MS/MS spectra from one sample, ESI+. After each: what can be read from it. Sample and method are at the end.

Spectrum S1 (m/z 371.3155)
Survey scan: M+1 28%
vs, over 60%: 129.055 [C6H9O3+] | s, 25 to 60%: 111.045 [C6H7O2+], 147.066 [C6H11O4+], 289.037 | m, 5 to 25%: 180.085
-> Composition C22H43O4+; not identified further. Confidence 0.97. It comes off at 23.1 min. Collision energy 30.

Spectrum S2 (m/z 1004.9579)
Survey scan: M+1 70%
vs, over 60%: 577.518 [C37H69O4+], 719.691 [C47H91O4+] | s, 25 to 60%: 549.487, 691.660 [C45H87O4+], 705.675 [C46H89O4+], 717.675 [C47H89O4+], 731.690 [C48H91O4+], 745.706 [C49H93O4+] | m, 5 to 25%: 109.101 [C8H13+], 111.117 [C8H15+], 121.101 [C9H13+], 123.117 [C9H15+], 135.116 [C10H15+], 137.132 [C10H17+], 265.252 [C18H33O+], 578.521, 591.535 [C38H71O4+], 605.551 [C39H73O4+], 706.676, 718.679, 720.694, 746.711
-> Level 3: TG 61:1 | C64H122O6 | [M+NH4]+. It comes off at 22.1 min. Collision energy 30.

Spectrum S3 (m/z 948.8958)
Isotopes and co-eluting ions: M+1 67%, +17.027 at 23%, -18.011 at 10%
vs, over 60%: 591.536, 647.597 [C42H79O4+], 663.629 [C43H83O4+] | s, 25 to 60%: 619.572, 635.602 | m, 5 to 25%: 109.101 [C8H13+], 123.116 [C9H15+], 135.117 [C10H15+], 217.934, 303.814, 479.181, 543.167, 592.540, 649.604, 675.630
-> triacylglycerol; TG 57:1; C60H114O6; [M+NH4]+. Only the total of carbons and double bonds is known. It comes off at 21.9 min. Collision energy 30.

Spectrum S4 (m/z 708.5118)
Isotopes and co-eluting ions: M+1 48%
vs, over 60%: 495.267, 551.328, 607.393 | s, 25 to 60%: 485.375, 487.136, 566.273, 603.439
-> Unassigned. It comes off at 23.5 min. Collision energy 30.

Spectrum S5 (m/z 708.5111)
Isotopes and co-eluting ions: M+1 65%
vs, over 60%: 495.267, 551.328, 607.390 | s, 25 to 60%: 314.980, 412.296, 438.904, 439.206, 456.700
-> No annotation. It comes off at 24.9 min. Collision energy 30.

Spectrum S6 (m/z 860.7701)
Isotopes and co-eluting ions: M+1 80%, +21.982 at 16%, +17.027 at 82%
vs, over 60%: 575.501 [C37H67O4+] | s, 25 to 60%: 95.085 [C7H11+], 109.101 [C8H13+], 555.491 | m, 5 to 25%: 120.000, 149.132 [C11H17+], 223.878, 592.744
-> Level 3: TG 51:3 | C54H98O6 | [M+NH4]+. It comes off at 22.3 min. Collision energy 30.

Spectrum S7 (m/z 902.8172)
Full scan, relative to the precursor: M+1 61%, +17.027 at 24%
vs, over 60%: 589.516, 603.533 [C39H71O4+], 617.551 [C40H73O4+] | s, 25 to 60%: 149.916, 259.055, 377.054, 484.592, 598.818, 651.207
-> Level 3: TG 54:3 | C57H104O6 | [M+NH4]+. It comes off at 22.3 min. Collision energy 30.

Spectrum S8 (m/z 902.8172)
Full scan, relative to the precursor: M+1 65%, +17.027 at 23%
vs, over 60%: 603.535 [C39H71O4+] | s, 25 to 60%: 95.086 [C7H11+], 135.994, 136.139, 193.113, 196.911, 274.077, 401.284 [C29H37O+], 466.455
-> Lipid: TG 54:3 (C57H104O6, [M+NH4]+). Sum composition; the individual chains are not resolved. It comes off at 22.8 min. Collision energy 30.

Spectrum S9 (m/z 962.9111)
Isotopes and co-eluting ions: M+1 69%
vs, over 60%: 605.551 [C39H73O4+], 661.612 [C43H81O4+], 663.627 [C43H83O4+] | s, 25 to 60%: 649.613 [C42H81O4+] | m, 5 to 25%: 109.101 [C8H13+], 111.117 [C8H15+], 121.101 [C9H13+], 123.117 [C9H15+], 135.117 [C10H15+], 137.132 [C10H17+], 151.009, 260.037, 265.251, 577.520 [C37H69O4+], 606.552, 619.572, 633.583, 640.788, 647.602, 662.620, 675.631, 677.646
-> Lipid: TG 58:1 (C61H116O6, [M+NH4]+). It comes off at 21.9 min. Collision energy 30.

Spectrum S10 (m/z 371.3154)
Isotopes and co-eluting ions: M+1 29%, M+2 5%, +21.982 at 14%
vs, over 60%: 129.055 [C6H9O3+] | s, 25 to 60%: 101.061 [C5H9O2+], 335.140 | m, 5 to 25%: 90.065, 111.044 [C6H7O2+]
-> Composition C22H43O4+; not identified further. Confidence 0.98. It comes off at 24.7 min. Collision energy 30.

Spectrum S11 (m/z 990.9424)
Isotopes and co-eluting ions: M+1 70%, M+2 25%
vs, over 60%: 563.505, 577.519 [C37H69O4+], 633.588, 661.619, 691.665, 705.677 | s, 25 to 60%: 109.101 [C8H13+], 190.169, 235.846, 239.851, 650.327, 655.311, 677.643 [C44H85O4+], 703.658 [C46H87O4+], 717.675 [C47H89O4+], 871.608
-> Level 3: TG 60:1 | C63H120O6 | [M+NH4]+. It comes off at 22.0 min. Collision energy 30.

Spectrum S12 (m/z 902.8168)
vs, over 60%: 617.550 [C40H73O4+] | m, 5 to 25%: 95.085 [C7H11+], 97.101 [C7H13+], 109.101 [C8H13+], 121.101 [C9H13+], 135.117 [C10H15+], 265.251 [C18H33O+], 268.300 [C18H38N+], 589.516, 603.536, 618.552 | w, up to 5%: 111.117, 123.117 [C9H15+], 149.133
-> Ion formula probably C57H108NO6+. It comes off at 21.7 min. Collision energy 30.

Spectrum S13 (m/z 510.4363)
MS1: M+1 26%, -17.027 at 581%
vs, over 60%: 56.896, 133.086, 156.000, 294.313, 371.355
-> No annotation. It comes off at 24.6 min. Collision energy 30.

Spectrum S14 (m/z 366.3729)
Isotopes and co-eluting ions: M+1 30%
vs, over 60%: 284.295 [C18H38NO+ (loss of C6H10)], 366.373 [precursor] | s, 25 to 60%: 70.955, 88.112 [C5H14N+], 208.776
-> Composition C24H48NO+; not identified further. Confidence 0.91. It comes off at 24.8 min. Collision energy 30.

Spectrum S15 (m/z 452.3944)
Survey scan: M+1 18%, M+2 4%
vs, over 60%: 133.086 | s, 25 to 60%: 83.040, 89.060, 124.861, 239.149 [C10H23O6+], 298.130 | m, 5 to 25%: 349.038
-> C24H54NO6+; most likely C24H50O6 as [M+NH4]+. No structure assigned. Class: Organooxygen compounds. Confidence 0.92. It comes off at 23.0 min. Collision energy 30.
Candidates for C24H50O6 [M+NH4]+, with the chance of each: CCCCCCCCCCCCCCOCCOCCOCCOCCOCCO, p=0.30; CCCCCCCCCCCCC(C)OCCOCCOCCOCCOCCO (in silico), p=0.06; CCCCCCCCCCCC(CC)OCCOCCOCCOCCOCCO (in silico), p=0.03; none of these, p=0.61

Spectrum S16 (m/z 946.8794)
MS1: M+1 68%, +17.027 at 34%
vs, over 60%: 603.534 [C39H71O4+], 633.581 [C41H77O4+], 661.613 [C43H81O4+] | s, 25 to 60%: 647.597 [C42H79O4+] | m, 5 to 25%: 109.101 [C8H13+], 111.117 [C8H15+], 121.101 [C9H13+], 123.117 [C9H15+], 135.117 [C10H15+], 137.132 [C10H17+], 149.132 [C11H17+], 151.148 [C11H19+], 233.226 [C17H29+], 251.236 [C17H31O+], 279.268 [C19H35O+], 575.504, 589.519 [C38H69O4+], 604.538, 617.550 [C40H73O4+], 631.566 [C41H75O4+], 634.583, 662.618
-> [M+NH4]+ of TG 57:2, C60H112O6 (rule-based lipid annotation). It comes off at 21.7 min. Collision energy 30.

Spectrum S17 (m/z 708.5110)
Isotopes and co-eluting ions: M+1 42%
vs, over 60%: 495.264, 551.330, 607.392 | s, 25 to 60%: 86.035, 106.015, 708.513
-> Unassigned. It comes off at 23.9 min. Collision energy 30.

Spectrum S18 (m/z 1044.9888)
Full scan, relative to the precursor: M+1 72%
vs, over 60%: 617.550 [C40H73O4+], 731.691 [C48H91O4+], 745.707 [C49H93O4+] | s, 25 to 60%: 589.519 [C38H69O4+], 759.722 [C50H95O4+] | m, 5 to 25%: 109.101 [C8H13+], 111.117 [C8H15+], 121.101 [C9H13+], 123.117 [C9H15+], 135.117 [C10H15+], 137.132 [C10H17+], 149.132 [C11H17+], 265.252 [C18H33O+], 618.551, 732.693, 746.711, 760.725 | w, up to 5%: 163.148 [C12H19+], 279.268 [C19H35O+], 603.537, 717.675 [C47H89O4+], 773.738 [C51H97O4+]
-> C67H130NO6+; most likely C67H126O6 as [M+NH4]+. No structure assigned. Class: Glycerolipids. Confidence 0.99. It comes off at 22.2 min. Collision energy 30.

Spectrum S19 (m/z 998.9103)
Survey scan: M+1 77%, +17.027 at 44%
vs, over 60%: 641.549 [C42H73O4+], 675.630, 685.612 [C45H81O4+] | s, 25 to 60%: 206.948, 500.464, 613.050
-> [M+NH4]+ of TG 61:4, C64H116O6 (rule-based lipid annotation). It comes off at 21.7 min. Collision energy 30.

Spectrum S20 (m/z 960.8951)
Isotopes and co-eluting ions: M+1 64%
vs, over 60%: 661.613 [C43H81O4+] | s, 25 to 60%: 603.535 [C39H71O4+], 617.550 [C40H73O4+], 647.597 [C42H79O4+] | m, 5 to 25%: 109.101 [C8H13+], 111.117 [C8H15+], 121.101 [C9H13+], 123.117 [C9H15+], 135.116 [C10H15+], 137.132 [C10H17+], 149.132 [C11H17+], 265.253 [C18H33O+], 575.503 [C37H67O4+], 589.517 [C38H69O4+], 631.566 [C41H75O4+], 633.581 [C41H77O4+], 648.600, 659.596 [C43H79O4+], 662.615, 663.631, 675.627 [C44H83O4+] | w, up to 5%: 604.539
-> Lipid: TG 58:2 (C61H114O6, [M+NH4]+). It comes off at 21.7 min. Collision energy 30.

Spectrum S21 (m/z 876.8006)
vs, over 60%: 577.512, 591.533 [C38H71O4+] | s, 25 to 60%: 95.085 [C7H11+], 135.117 [C10H15+], 563.502 [C36H67O4+] | m, 5 to 25%: 97.101 [C7H13+], 100.873, 104.084, 109.101 [C8H13+], 111.116 [C8H15+], 121.101 [C9H13+], 288.280 [C21H36+•], 589.514, 603.531, 605.564
-> C55H106NO6+; most likely C55H102O6 as [M+NH4]+. No structure assigned. Class: Glycerolipids. Confidence 0.97. It comes off at 21.7 min. Collision energy 30.

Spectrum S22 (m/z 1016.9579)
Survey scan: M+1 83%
vs, over 60%: 589.519 [C38H69O4+], 717.675 [C47H89O4+], 731.691 [C48H91O4+] | s, 25 to 60%: 109.101 [C8H13+], 603.534 [C39H71O4+], 703.660 [C46H87O4+] | m, 5 to 25%: 111.117 [C8H15+], 121.101 [C9H13+], 123.116 [C9H15+], 135.117 [C10H15+], 137.132 [C10H17+], 149.132 [C11H17+], 151.148 [C11H19+], 265.253 [C18H33O+], 561.488 [C36H65O4+], 575.504 [C37H67O4+], 590.523, 617.551 [C40H73O4+], 631.566 [C41H75O4+], 718.677, 732.696, 745.707 [C49H93O4+]
-> [M+NH4]+ of TG 62:2, C65H122O6 (rule-based lipid annotation). It comes off at 22.0 min. Collision energy 30.

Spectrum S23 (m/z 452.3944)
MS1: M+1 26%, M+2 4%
vs, over 60%: 89.060, 133.086, 239.149 [C10H23O6+] | s, 25 to 60%: 71.955, 87.994, 102.091, 174.077
-> Composition C24H54NO6+; not identified further. Confidence 0.99. It comes off at 24.0 min. Collision energy 30.

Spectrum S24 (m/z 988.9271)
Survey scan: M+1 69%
vs, over 60%: 675.629 [C44H83O4+], 689.645, 703.659 [C46H87O4+] | s, 25 to 60%: 109.101 [C8H13+], 561.490, 603.535 [C39H71O4+], 617.551, 631.562, 661.614 [C43H81O4+] | m, 5 to 25%: 111.117 [C8H15+], 121.101 [C9H13+], 123.117 [C9H15+], 135.117 [C10H15+], 137.133 [C10H17+], 149.133 [C11H17+], 207.862, 279.268 [C19H35O+], 575.504, 589.518 [C38H69O4+], 645.586, 704.657, 717.682
-> triacylglycerol; TG 60:2; C63H118O6; [M+NH4]+. Only the total of carbons and double bonds is known. It comes off at 21.8 min. Collision energy 30.

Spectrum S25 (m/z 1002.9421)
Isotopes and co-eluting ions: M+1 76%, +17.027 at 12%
vs, over 60%: 717.675 [C47H89O4+] | s, 25 to 60%: 575.503 [C37H67O4+], 689.644 [C45H85O4+] | m, 5 to 25%: 109.101 [C8H13+], 111.117 [C8H15+], 121.101 [C9H13+], 123.117 [C9H15+], 135.117 [C10H15+], 149.132 [C11H17+], 233.226 [C17H29+], 251.236 [C17H31O+], 589.519 [C38H69O4+], 603.535 [C39H71O4+], 617.551 [C40H73O4+], 645.583, 703.660 [C46H87O4+], 718.679 | w, up to 5%: 107.085, 137.132 [C10H17+], 151.148, 576.506, 631.566 [C41H75O4+]
-> Lipid: TG 61:2 (C64H120O6, [M+NH4]+). It comes off at 22.0 min. Collision energy 30.

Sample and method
Organism or sample type: Caenorhabditis elegans
MS platform: Thermo Orbitrap ID-X Tribrid
Sample metadata: time: day 1 adult; genotype: osm-8(dr170) mutant; material: whole worms (day 1 adults); medium: NGM plates with OP50, 51 mM NaCl; method: positive mode lipidomics, C18; chromatography: Reversed phase; Thermo Accucore Vanquish C18+ UHPLC (100 x 2.1mm, 1.5um)
Data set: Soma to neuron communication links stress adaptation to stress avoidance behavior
